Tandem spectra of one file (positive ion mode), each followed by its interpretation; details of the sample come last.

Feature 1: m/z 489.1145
strong (>30%): 184.073 [C5H15NO4P+ phosphocholine head group] 264.040
medium (5-30%): 360.061 86.097 [C5H12N+]
weak (<5%): 104.107 [C5H14NO+ choline] 84.081 226.081 361.067 246.031 129.102 321.017
Call: [M+H]+ of Citicoline (C14H26N4O11P2); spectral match. C[N+](C)(C)CCOP(=O)([O-])OP(=O)(O)OCC1OC(n2ccc(N)nc2=O)C(O)C1O. Class: Nucleosides, nucleotides, and analogues / Pyrimidine nucleotides. Retention time: 19 s.

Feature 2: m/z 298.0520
strong (>30%): 177.033 [C5H9N2O3S+] 136.062 130.050 [C5H8NO3+]
medium (5-30%): 122.027 [C3H8NO2S+] 84.045 [C4H6NO+] 131.045 [C4H7N2O3+] 298.053 [C8H16N3O5S2+ precursor] 235.021 [C7H11N2O3S2+] 257.077 112.039 [C5H6NO2+] 199.990 136.076 [C8H10NO+] 151.984 [C3H6NO2S2+] 92.017 [C2H6NOS+] 85.040 [C3H5N2O+] 145.061 [C5H9N2O3+] 76.040 [C2H6NO2+] 104.107 [C5H14NO+]
Call: [M+H]+ of C8H15N3O5S2: Cystinylglycine, NC(CSSCC(N)C(=O)NCC(=O)O)C(=O)O, or an isomer much like it. Class: Carboxylic acids and derivatives. Confidence 0.90. Retention time: 19 s.
Chance of each structure for C8H15N3O5S2 [M+H]+: Cystinylglycine, NC(CSSCC(N)C(=O)NCC(=O)O)C(=O)O, p=0.90; none of these, p=0.10

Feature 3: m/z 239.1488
strong (>30%): 89.060 [C4H9O2+] 133.086 [C6H13O3+]
medium (5-30%): 84.960 210.921 192.911 127.840 93.995
Call: Ion formula C10H23O6+; adduct and structure open. Class: Organooxygen compounds. Possibly formed in the source. Confidence 1.00. Retention time: 421 s.

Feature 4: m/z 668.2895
strong (>30%): 207.113 [C11H15N2O2+] 120.081 [C8H10N+] 201.087 [C8H13N2O4+]
medium (5-30%): 231.098 198.087 [C8H12N3O3+] 84.045 [C4H6NO+] 327.129 203.104 102.055 [C4H8NO2+] 235.109 [C12H15N2O3+] 213.088 162.091 [C10H12NO+] 216.099 257.091 [C14H13N2O3+] 74.060 [C3H8NO+] 90.055 [C3H8NO2+] 116.070 [C5H10NO2+] 170.092 [C7H12N3O2+]
Call: Likely formula C28H41N7O12 ([M+H]+, ion C28H42N7O12+). Confidence 0.96. Retention time: 130 s.

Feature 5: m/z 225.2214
strong (>30%): 57.070 [C4H9+] 127.112 [C8H15O+] 109.101 [C8H13+]
medium (5-30%): 95.086 [C7H11+] 81.070 [C6H9+] 220.906 97.102 [C7H13+] 84.960 123.117 [C9H15+] 225.221 [C15H29O+ precursor] 69.070 [C5H9+] 67.055 [C5H7+] 83.086 [C6H11+] 210.923 71.086 [C5H11+]
weak (<5%): 111.116 [C8H15+] 207.211 [C15H27+] 55.055 [C4H7+]
Call: Ion formula C15H29O+; adduct and structure open. Confidence 1.00. Retention time: 388 s.

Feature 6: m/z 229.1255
strong (>30%): 81.070 [C6H9+] 87.026 [C4H7S+] 67.055 [C5H7+]
medium (5-30%): 101.042 [C5H9S+] 55.055 [C4H7+] 69.070 [C5H9+] 123.117 [C9H15+] 55.018 [C3H3O+] 73.011 [C3H5S+]
weak (<5%): 79.054 [C6H7+] 115.058 [C6H11S+] 229.126 [C12H21O2S+ precursor] 57.070 95.085 84.960 109.101
Call: Ion formula C12H21O2S+; adduct and structure open. Confidence 0.99. Retention time: 261 s.

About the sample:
Species: Mus musculus
Acquired on: Q Exactive
Study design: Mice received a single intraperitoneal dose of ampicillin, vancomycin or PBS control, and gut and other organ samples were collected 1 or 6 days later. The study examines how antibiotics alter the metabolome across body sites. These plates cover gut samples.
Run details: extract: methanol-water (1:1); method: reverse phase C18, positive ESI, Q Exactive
Project: ABX 3D Mouse Plates 1-16
MassIVE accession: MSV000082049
